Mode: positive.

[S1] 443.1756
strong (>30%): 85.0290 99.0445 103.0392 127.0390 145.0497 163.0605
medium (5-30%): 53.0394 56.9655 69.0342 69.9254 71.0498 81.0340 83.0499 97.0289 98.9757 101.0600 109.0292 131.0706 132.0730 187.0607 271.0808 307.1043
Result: Ion C17H31O13+, likely [M+H]+ of C17H30O13; structure open. Confidence 0.97. CE 27.5.
Peak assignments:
- 187.0607 C8H11O5+
- 163.0605 C6H11O5+
- 145.0497 C6H9O4+
- 131.0706 C6H11O3+
- 127.0390 C6H7O3+
- 109.0292 C6H5O2+
- 103.0392 C4H7O3+
- 101.0600 C5H9O2+
- 99.0445 C5H7O2+
- 97.0289 C5H5O2+
- 85.0290 C4H5O2+
- 83.0499 C5H7O+
- 81.0340 C5H5O+
- 71.0498 C4H7O+
- 69.0342 C4H5O+
- 53.0394 C4H5+

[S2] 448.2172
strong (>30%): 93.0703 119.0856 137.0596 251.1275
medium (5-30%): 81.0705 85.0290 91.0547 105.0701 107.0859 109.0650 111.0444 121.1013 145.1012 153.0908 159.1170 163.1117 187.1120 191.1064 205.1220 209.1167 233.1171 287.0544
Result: Ion C20H34NO10+, likely [M+NH4]+ of C20H30O10; structure open. Confidence 0.98. CE 27.5.
Peak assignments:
- 251.1275 C14H19O4+
- 233.1171 C14H17O3+
- 209.1167 C12H17O3+
- 205.1220 C13H17O2+
- 191.1064 C12H15O2+
- 187.1120 C13H15O+
- 163.1117 C11H15O+
- 159.1170 C12H15+
- 153.0908 C9H13O2+
- 145.1012 C11H13+
- 137.0596 C8H9O2+
- 121.1013 C9H13+
- 119.0856 C9H11+
- 111.0444 C6H7O2+
- 109.0650 C7H9O+
- 107.0859 C8H11+
- 105.0701 C8H9+
- 93.0703 C7H9+
- 91.0547 C7H7+
- 85.0290 C4H5O2+
- 81.0705 C6H9+

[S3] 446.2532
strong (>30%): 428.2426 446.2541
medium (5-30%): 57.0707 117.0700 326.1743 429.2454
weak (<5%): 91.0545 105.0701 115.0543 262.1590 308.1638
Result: Ion C25H36NO6+, likely [M+H]+ of C25H35NO6; structure open. Confidence 0.98. CE 27.5.
Peak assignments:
- 446.2541 C25H36NO6+ (precursor)
- 428.2426 C25H34NO5+
- 326.1743 C20H24NO3+
- 117.0700 C9H9+
- 105.0701 C8H9+
- 91.0545 C7H7+
- 57.0707 C4H9+

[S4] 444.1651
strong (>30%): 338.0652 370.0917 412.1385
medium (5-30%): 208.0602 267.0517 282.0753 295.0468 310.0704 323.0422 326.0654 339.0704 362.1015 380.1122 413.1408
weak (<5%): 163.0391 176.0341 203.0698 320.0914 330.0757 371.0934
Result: Unknown. CE 27.5.

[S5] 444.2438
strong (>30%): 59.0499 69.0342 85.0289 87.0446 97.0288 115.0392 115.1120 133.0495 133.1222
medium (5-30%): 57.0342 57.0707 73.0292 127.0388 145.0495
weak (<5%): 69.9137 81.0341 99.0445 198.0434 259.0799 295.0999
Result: Ion C18H38NO11+, likely [M+NH4]+ of C18H34O11; structure open. Confidence 0.99. CE 27.5.
Peak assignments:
- 145.0495 C6H9O4+
- 133.1222 C7H17O2+
- 133.0495 C5H9O4+
- 127.0388 C6H7O3+
- 115.1120 C7H15O+
- 115.0392 C5H7O3+
- 97.0288 C5H5O2+
- 87.0446 C4H7O2+
- 85.0289 C4H5O2+
- 73.0292 C3H5O2+
- 69.0342 C4H5O+
- 59.0499 C3H7O+
- 57.0707 C4H9+
- 57.0342 C3H5O+

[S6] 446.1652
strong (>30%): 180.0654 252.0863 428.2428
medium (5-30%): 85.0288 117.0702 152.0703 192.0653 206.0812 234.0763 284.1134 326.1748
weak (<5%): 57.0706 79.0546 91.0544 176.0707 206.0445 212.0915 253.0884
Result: Ion C19H28NO11+, likely [M+H]+ of C19H27NO11; structure open. Confidence 0.97. CE 27.5.
Peak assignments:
- 284.1134 C13H18NO6+
- 252.0863 C12H14NO5+
- 234.0763 C12H12NO4+
- 212.0915 C10H14NO4+
- 206.0812 C11H12NO3+
- 206.0445 C10H8NO4+
- 192.0653 C10H10NO3+
- 180.0654 C9H10NO3+
- 152.0703 C8H10NO2+
- 117.0702 C9H9+
- 85.0288 C4H5O2+

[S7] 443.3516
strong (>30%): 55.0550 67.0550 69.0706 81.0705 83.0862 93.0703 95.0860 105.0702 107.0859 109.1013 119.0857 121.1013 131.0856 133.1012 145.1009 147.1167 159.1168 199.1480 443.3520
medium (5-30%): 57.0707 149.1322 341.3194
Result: The ion is C29H47O3+. Confidence 1.00. CE 27.5.
Peak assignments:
- 443.3520 C29H47O3+ (precursor)
- 341.3194 C25H41+
- 199.1480 C15H19+
- 159.1168 C12H15+
- 149.1322 C11H17+
- 147.1167 C11H15+
- 145.1009 C11H13+
- 133.1012 C10H13+
- 131.0856 C10H11+
- 121.1013 C9H13+
- 119.0857 C9H11+
- 109.1013 C8H13+
- 107.0859 C8H11+
- 105.0702 C8H9+
- 95.0860 C7H11+
- 93.0703 C7H9+
- 83.0862 C6H11+
- 81.0705 C6H9+
- 69.0706 C5H9+
- 67.0550 C5H7+
- 57.0707 C4H9+
- 55.0550 C4H7+

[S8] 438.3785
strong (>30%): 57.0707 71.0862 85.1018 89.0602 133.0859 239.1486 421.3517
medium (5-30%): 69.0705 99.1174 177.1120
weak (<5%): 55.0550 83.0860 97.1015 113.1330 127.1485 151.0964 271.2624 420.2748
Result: Ion C23H52NO6+, likely [M+NH4]+ of C23H48O6; structure open. Confidence 0.99. CE 27.5.
Peak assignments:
- 421.3517 C23H49O6+
- 239.1486 C10H23O6+
- 151.0964 C6H15O4+
- 113.1330 C8H17+
- 99.1174 C7H15+
- 85.1018 C6H13+
- 83.0860 C6H11+
- 71.0862 C5H11+
- 69.0705 C5H9+
- 57.0707 C4H9+
Candidates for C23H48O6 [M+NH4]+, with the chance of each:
- 2-[2-[2-[2-(2-tridecoxyethoxy)ethoxy]ethoxy]ethoxy]ethanol, CCCCCCCCCCCCCOCCOCCOCCOCCOCCO (0.30)
- not listed (0.70)

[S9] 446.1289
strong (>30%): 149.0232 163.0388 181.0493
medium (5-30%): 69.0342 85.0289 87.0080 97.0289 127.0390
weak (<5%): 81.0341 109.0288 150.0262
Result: Ion C18H24NO12+, likely [M+NH4]+ of C18H20O12; structure open. Confidence 0.99. CE 27.5.
Peak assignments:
- 181.0493 C9H9O4+
- 163.0388 C9H7O3+
- 149.0232 C8H5O3+
- 127.0390 C6H7O3+
- 109.0288 C6H5O2+
- 97.0289 C5H5O2+
- 87.0080 C3H3O3+
- 85.0289 C4H5O2+
- 81.0341 C5H5O+
- 69.0342 C4H5O+
Candidates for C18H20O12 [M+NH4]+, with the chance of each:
- COC(=O)c1ccccc1C(=O)OC1OC(COC(=O)CC(=O)O)C(O)C(O)C1O (in silico) (0.16)
- not listed (0.84)

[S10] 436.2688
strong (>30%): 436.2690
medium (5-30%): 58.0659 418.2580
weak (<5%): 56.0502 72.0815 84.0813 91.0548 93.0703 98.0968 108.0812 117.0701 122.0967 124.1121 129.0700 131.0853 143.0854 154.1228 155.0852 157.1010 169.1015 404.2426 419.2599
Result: Ion C24H38NO6+, likely [M+H]+ of C24H37NO6; structure open. Confidence 1.00. CE 27.5.
Peak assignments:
- 436.2690 C24H38NO6+ (precursor)
- 418.2580 C24H36NO5+
- 404.2426 C23H34NO5+
- 169.1015 C13H13+
- 157.1010 C12H13+
- 155.0852 C12H11+
- 154.1228 C9H16NO+
- 143.0854 C11H11+
- 131.0853 C10H11+
- 129.0700 C10H9+
- 124.1121 C8H14N+
- 122.0967 C8H12N+
- 117.0701 C9H9+
- 108.0812 C7H10N+
- 98.0968 C6H12N+
- 93.0703 C7H9+
- 91.0548 C7H7+
- 84.0813 C5H10N+
- 72.0815 C4H10N+
- 58.0659 C3H8N+
- 56.0502 C3H6N+

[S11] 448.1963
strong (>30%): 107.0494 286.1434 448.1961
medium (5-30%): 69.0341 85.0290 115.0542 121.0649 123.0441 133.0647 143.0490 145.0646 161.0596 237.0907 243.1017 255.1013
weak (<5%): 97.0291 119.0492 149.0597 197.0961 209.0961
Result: Ion C23H30NO8+, likely [M+H]+ of C23H29NO8; structure open. Confidence 0.96. CE 27.5.
Peak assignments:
- 448.1961 C23H30NO8+ (precursor)
- 286.1434 C17H20NO3+
- 255.1013 C16H15O3+
- 243.1017 C15H15O3+
- 237.0907 C16H13O2+
- 197.0961 C14H13O+
- 161.0596 C10H9O2+
- 145.0646 C10H9O+
- 143.0490 C10H7O+
- 133.0647 C9H9O+
- 123.0441 C7H7O2+
- 121.0649 C8H9O+
- 115.0542 C9H7+
- 107.0494 C7H7O+
- 85.0290 C4H5O2+
- 69.0341 C4H5O+

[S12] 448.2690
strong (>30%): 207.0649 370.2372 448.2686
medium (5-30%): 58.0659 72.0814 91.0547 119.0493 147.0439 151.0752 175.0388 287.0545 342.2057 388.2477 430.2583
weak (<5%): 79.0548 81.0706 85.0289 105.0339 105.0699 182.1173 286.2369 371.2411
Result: Ion C25H38NO6+, likely [M+H]+ of C25H37NO6; structure open. Confidence 0.88. CE 27.5.
Peak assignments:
- 448.2686 C25H38NO6+ (precursor)
- 430.2583 C25H36NO5+
- 388.2477 C23H34NO4+
- 370.2372 C23H32NO3+
- 342.2057 C21H28NO3+
- 286.2369 C16H32NO3+
- 207.0649 C11H11O4+
- 182.1173 C10H16NO2+
- 175.0388 C10H7O3+
- 151.0752 C9H11O2+
- 147.0439 C9H7O2+
- 119.0493 C8H7O+
- 105.0699 C8H9+
- 105.0339 C7H5O+
- 91.0547 C7H7+
- 85.0289 C4H5O2+
- 81.0706 C6H9+
- 79.0548 C6H7+
- 72.0814 C4H10N+
- 58.0659 C3H8N+
Candidates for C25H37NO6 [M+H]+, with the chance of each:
- COC(=O)C1CC23C4C5CC(O)C2(COC(C)=O)C(CCC2CCC1C23O)CN4CC5C (0.12)
- CCN1CC2(C)CCC(O)C34C5CC6C(O)CC(OC(C)=O)(C(CC23)C14)C5C6OC(C)=O (in silico) (0.05)
- not listed (0.83)

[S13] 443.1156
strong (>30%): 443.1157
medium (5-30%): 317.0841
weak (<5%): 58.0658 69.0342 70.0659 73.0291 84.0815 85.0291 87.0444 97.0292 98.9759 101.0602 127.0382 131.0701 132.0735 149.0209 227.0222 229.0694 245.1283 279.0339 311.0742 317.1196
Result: [M+Na]+ of C17H24O12; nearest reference Cc1occc(=O)c1OC1OC(COC2OCC(O)(CO)C2O)C(O)C(O)C1O, or a close isomer. CE 27.5.
Peak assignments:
- 443.1157 C17H24NaO12+ (precursor)
- 317.0841 C11H18NaO9+
- 311.0742 C12H16NaO8+
- 229.0694 C8H14NaO6+
- 149.0209 C6H6NaO3+
- 127.0382 C6H7O3+
- 97.0292 C5H5O2+
- 87.0444 C4H7O2+
- 85.0291 C4H5O2+
- 69.0342 C4H5O+

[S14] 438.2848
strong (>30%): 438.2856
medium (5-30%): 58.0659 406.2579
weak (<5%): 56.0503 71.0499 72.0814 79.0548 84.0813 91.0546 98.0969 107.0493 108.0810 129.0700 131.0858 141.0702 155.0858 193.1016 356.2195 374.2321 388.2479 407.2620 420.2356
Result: Ion C24H40NO6+, likely [M+H]+ of C24H39NO6; structure open. Confidence 0.98. CE 27.5.
Peak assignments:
- 438.2856 C24H40NO6+ (precursor)
- 406.2579 C23H36NO5+
- 388.2479 C23H34NO4+
- 374.2321 C22H32NO4+
- 193.1016 C15H13+
- 155.0858 C12H11+
- 141.0702 C11H9+
- 131.0858 C10H11+
- 129.0700 C10H9+
- 108.0810 C7H10N+
- 107.0493 C7H7O+
- 98.0969 C6H12N+
- 91.0546 C7H7+
- 84.0813 C5H10N+
- 79.0548 C6H7+
- 72.0814 C4H10N+
- 71.0499 C4H7O+
- 58.0659 C3H8N+
- 56.0503 C3H6N+

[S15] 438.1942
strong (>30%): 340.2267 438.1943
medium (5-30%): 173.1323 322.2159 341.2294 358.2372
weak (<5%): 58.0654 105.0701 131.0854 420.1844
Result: Ion C22H32NO6S+, likely [M+H]+ of C22H31NO6S; structure open. Confidence 0.95. CE 27.5.
Peak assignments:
- 438.1943 C22H32NO6S+ (precursor)
- 358.2372 C22H32NO3+
- 340.2267 C22H30NO2+
- 173.1323 C13H17+
- 58.0654 C3H8N+
Candidates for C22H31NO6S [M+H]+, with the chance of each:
- C=C1C2CC3(C1OS(=O)(=O)O)C1CC4C5(C)CCC(O)C4(C1N(CC)C5)C3CC2=O (in silico) (0.11)
- not listed (0.89)

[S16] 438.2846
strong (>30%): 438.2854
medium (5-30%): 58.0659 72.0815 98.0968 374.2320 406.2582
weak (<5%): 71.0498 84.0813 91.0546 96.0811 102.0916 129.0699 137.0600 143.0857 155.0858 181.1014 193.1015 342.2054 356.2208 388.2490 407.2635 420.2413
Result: Ion C24H40NO6+, likely [M+H]+ of C24H39NO6; structure open. Confidence 0.99. CE 27.5.
Peak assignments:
- 438.2854 C24H40NO6+ (precursor)
- 406.2582 C23H36NO5+
- 388.2490 C23H34NO4+
- 374.2320 C22H32NO4+
- 356.2208 C22H30NO3+
- 342.2054 C21H28NO3+
- 193.1015 C15H13+
- 181.1014 C14H13+
- 155.0858 C12H11+
- 143.0857 C11H11+
- 137.0600 C8H9O2+
- 129.0699 C10H9+
- 102.0916 C5H12NO+
- 98.0968 C6H12N+
- 96.0811 C6H10N+
- 91.0546 C7H7+
- 84.0813 C5H10N+
- 72.0815 C4H10N+
- 71.0498 C4H7O+
- 58.0659 C3H8N+

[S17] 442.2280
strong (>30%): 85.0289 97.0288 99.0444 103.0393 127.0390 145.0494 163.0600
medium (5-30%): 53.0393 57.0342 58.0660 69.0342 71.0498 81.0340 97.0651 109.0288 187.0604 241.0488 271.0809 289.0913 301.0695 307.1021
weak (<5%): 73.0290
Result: The ion is C18H36NO11+. Confidence 1.00. CE 27.5.
Peak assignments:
- 241.0488 C14H9O4+
- 187.0604 C8H11O5+
- 163.0600 C6H11O5+
- 145.0494 C6H9O4+
- 127.0390 C6H7O3+
- 109.0288 C6H5O2+
- 103.0393 C4H7O3+
- 99.0444 C5H7O2+
- 97.0651 C6H9O+
- 97.0288 C5H5O2+
- 85.0289 C4H5O2+
- 81.0340 C5H5O+
- 73.0290 C3H5O2+
- 71.0498 C4H7O+
- 69.0342 C4H5O+
- 57.0342 C3H5O+
- 53.0393 C4H5+

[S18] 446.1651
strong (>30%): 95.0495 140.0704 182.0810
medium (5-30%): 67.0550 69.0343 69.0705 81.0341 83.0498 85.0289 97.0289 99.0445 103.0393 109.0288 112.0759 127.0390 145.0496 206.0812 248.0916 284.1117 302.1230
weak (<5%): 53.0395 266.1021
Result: The ion is C19H28NO11+. Confidence 0.99. CE 27.5.
Peak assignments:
- 302.1230 C13H20NO7+
- 266.1021 C13H16NO5+
- 248.0916 C13H14NO4+
- 206.0812 C11H12NO3+
- 182.0810 C9H12NO3+
- 145.0496 C6H9O4+
- 140.0704 C7H10NO2+
- 127.0390 C6H7O3+
- 112.0759 C6H10NO+
- 109.0288 C6H5O2+
- 103.0393 C4H7O3+
- 99.0445 C5H7O2+
- 97.0289 C5H5O2+
- 95.0495 C6H7O+
- 85.0289 C4H5O2+
- 83.0498 C5H7O+
- 81.0341 C5H5O+
- 69.0705 C5H9+
- 69.0343 C4H5O+
- 67.0550 C5H7+
- 53.0395 C4H5+

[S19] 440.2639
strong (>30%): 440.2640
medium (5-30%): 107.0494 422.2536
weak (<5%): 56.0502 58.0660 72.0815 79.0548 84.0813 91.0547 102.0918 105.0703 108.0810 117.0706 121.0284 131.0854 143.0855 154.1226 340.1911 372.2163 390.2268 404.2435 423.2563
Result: The ion is C23H38NO7+. Likely class: Prenol lipids. Confidence 1.00. CE 27.5.
Peak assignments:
- 440.2640 C23H38NO7+ (precursor)
- 422.2536 C23H36NO6+
- 404.2435 C23H34NO5+
- 390.2268 C22H32NO5+
- 372.2163 C22H30NO4+
- 340.1911 C21H26NO3+
- 154.1226 C9H16NO+
- 143.0855 C11H11+
- 131.0854 C10H11+
- 108.0810 C7H10N+
- 107.0494 C7H7O+
- 105.0703 C8H9+
- 102.0918 C5H12NO+
- 91.0547 C7H7+
- 72.0815 C4H10N+
- 58.0660 C3H8N+
- 56.0502 C3H6N+

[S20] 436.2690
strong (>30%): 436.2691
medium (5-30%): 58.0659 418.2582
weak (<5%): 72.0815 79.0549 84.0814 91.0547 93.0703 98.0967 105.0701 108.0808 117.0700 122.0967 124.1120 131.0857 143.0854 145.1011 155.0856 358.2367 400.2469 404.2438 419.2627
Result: Ion C24H38NO6+, likely [M+H]+ of C24H37NO6; structure open. Confidence 1.00. CE 27.5.
Peak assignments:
- 436.2691 C24H38NO6+ (precursor)
- 418.2582 C24H36NO5+
- 404.2438 C23H34NO5+
- 400.2469 C24H34NO4+
- 358.2367 C22H32NO3+
- 155.0856 C12H11+
- 145.1011 C11H13+
- 143.0854 C11H11+
- 131.0857 C10H11+
- 124.1120 C8H14N+
- 122.0967 C8H12N+
- 117.0700 C9H9+
- 108.0808 C7H10N+
- 105.0701 C8H9+
- 98.0967 C6H12N+
- 93.0703 C7H9+
- 91.0547 C7H7+
- 84.0814 C5H10N+
- 79.0549 C6H7+
- 72.0815 C4H10N+
- 58.0659 C3H8N+

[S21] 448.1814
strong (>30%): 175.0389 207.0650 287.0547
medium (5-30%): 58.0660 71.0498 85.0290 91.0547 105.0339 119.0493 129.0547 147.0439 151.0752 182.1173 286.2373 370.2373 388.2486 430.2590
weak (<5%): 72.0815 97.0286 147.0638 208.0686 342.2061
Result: Ion C19H30NO11+, likely [M+NH4]+ of C19H26O11; structure open. Confidence 0.96. CE 27.5.
Peak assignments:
- 207.0650 C11H11O4+
- 182.1173 C10H16NO2+
- 175.0389 C10H7O3+
- 151.0752 C9H11O2+
- 147.0439 C9H7O2+
- 129.0547 C6H9O3+
- 119.0493 C8H7O+
- 105.0339 C7H5O+
- 91.0547 C7H7+
- 85.0290 C4H5O2+
- 71.0498 C4H7O+

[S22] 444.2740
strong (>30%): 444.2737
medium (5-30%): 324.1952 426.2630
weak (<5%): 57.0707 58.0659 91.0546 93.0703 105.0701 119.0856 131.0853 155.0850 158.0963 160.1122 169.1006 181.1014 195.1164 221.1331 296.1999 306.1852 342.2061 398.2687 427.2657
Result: The ion is C26H38NO5+. Confidence 1.00. CE 27.5.
Peak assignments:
- 444.2737 C26H38NO5+ (precursor)
- 426.2630 C26H36NO4+
- 398.2687 C25H36NO3+
- 342.2061 C21H28NO3+
- 324.1952 C21H26NO2+
- 296.1999 C20H26NO+
- 221.1331 C17H17+
- 195.1164 C15H15+
- 181.1014 C14H13+
- 169.1006 C13H13+
- 160.1122 C11H14N+
- 158.0963 C11H12N+
- 155.0850 C12H11+
- 131.0853 C10H11+
- 105.0701 C8H9+
- 58.0659 C3H8N+
- 57.0707 C4H9+

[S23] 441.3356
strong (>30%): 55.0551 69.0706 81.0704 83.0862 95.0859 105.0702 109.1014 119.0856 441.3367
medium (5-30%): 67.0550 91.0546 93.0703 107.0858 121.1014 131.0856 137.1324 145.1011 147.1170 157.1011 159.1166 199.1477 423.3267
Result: The ion is C29H45O3+. Confidence 0.99. CE 27.5.
Peak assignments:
- 441.3367 C29H45O3+ (precursor)
- 423.3267 C29H43O2+
- 199.1477 C15H19+
- 159.1166 C12H15+
- 157.1011 C12H13+
- 147.1170 C11H15+
- 145.1011 C11H13+
- 137.1324 C10H17+
- 131.0856 C10H11+
- 121.1014 C9H13+
- 119.0856 C9H11+
- 109.1014 C8H13+
- 107.0858 C8H11+
- 105.0702 C8H9+
- 95.0859 C7H11+
- 93.0703 C7H9+
- 91.0546 C7H7+
- 83.0862 C6H11+
- 81.0704 C6H9+
- 69.0706 C5H9+
- 67.0550 C5H7+
- 55.0551 C4H7+

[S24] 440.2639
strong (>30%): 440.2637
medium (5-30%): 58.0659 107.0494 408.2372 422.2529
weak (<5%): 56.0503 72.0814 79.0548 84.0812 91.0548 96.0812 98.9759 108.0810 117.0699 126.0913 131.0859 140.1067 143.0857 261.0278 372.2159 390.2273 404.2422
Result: The ion is C23H38NO7+. Confidence 1.00. CE 27.5.
Peak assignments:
- 440.2637 C23H38NO7+ (precursor)
- 422.2529 C23H36NO6+
- 408.2372 C22H34NO6+
- 404.2422 C23H34NO5+
- 390.2273 C22H32NO5+
- 372.2159 C22H30NO4+
- 143.0857 C11H11+
- 140.1067 C8H14NO+
- 131.0859 C10H11+
- 126.0913 C7H12NO+
- 117.0699 C9H9+
- 108.0810 C7H10N+
- 107.0494 C7H7O+
- 96.0812 C6H10N+
- 91.0548 C7H7+
- 84.0812 C5H10N+
- 79.0548 C6H7+
- 72.0814 C4H10N+
- 58.0659 C3H8N+
- 56.0503 C3H6N+

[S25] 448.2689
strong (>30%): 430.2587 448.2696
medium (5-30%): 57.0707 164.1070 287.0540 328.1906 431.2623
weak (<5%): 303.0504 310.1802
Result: Ion C25H38NO6+, likely [M+H]+ of C25H37NO6; structure open. Confidence 0.95. CE 27.5.
Peak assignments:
- 448.2696 C25H38NO6+ (precursor)
- 430.2587 C25H36NO5+
- 328.1906 C20H26NO3+
- 164.1070 C10H14NO+
- 57.0707 C4H9+

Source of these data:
Study organism: Aconitum carmichaelii
MS platform: Q Exactive
Title: Reference metabolome of Aconitum carmichaelii, several tissues, redundant spectra removed
